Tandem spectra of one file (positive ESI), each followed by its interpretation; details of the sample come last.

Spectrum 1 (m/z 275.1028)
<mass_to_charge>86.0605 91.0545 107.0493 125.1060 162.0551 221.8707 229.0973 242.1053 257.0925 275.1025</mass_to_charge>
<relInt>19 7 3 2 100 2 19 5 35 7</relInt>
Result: Likely formula C14H14N2O4 ([M+H]+, ion C14H15N2O4+). Estimated probability 0.96. It comes off at 524 s.
Possible structures for C14H14N2O4 [M+H]+ (probability): 4-[(4-oxo-1H-quinoline-2-carbonyl)amino]butanoic acid, O=C(O)CCCNC(=O)c1cc(=O)c2ccccc2[nH]1 (0.13) | O=C1NC(=Cc2ccc(O)cc2)C(=O)N2CC(O)CC12 (in silico) (0.04) | something else (0.83)

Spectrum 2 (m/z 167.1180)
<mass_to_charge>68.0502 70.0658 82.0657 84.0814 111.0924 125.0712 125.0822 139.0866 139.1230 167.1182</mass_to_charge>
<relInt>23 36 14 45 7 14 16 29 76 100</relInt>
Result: The ion is C9H15N2O+. Estimated probability 0.99. It comes off at 526 s.

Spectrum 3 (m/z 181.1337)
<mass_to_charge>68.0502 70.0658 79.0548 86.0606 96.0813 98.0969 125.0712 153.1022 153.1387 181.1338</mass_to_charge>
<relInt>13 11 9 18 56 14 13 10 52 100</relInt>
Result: The ion is C10H17N2O+. Estimated probability 1.00. It comes off at 527 s.

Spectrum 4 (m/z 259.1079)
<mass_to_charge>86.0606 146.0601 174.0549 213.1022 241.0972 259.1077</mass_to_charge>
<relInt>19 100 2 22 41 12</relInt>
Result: The ion is C14H15N2O3+. Estimated probability 1.00. It comes off at 528 s.
Possible structures for C14H14N2O3 [M+H]+ (probability): O=C1C(=Cc2ccccc2)NC(=O)C2(O)CCCN12 (0.15) | O=C1CCCN1C(=O)Cc1c[nH]c2ccc(O)cc12 (in silico) (0.05) | something else (0.80)

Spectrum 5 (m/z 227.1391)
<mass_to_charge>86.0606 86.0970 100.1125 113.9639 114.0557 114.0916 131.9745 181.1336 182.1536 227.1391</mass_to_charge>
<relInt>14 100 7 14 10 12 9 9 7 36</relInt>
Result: Likely formula C11H18N2O3 ([M+H]+, ion C11H19N2O3+). Likely class: Carboxylic acids and derivatives. Estimated probability 0.90. It comes off at 529 s.
Possible structures for C11H18N2O3 [M+H]+ (probability): CC(C)CC1NC(=O)C2C(O)CCN2C1=O (0.06) | CC(C)CC1N=C(O)C2CCC(O)N2C1=O (0.04) | something else (0.90)

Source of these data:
Source: Bacillus subtilis
Treatment: untreated control
Dataset: ChemProp2-Xenobiotic Metabolism
Tags: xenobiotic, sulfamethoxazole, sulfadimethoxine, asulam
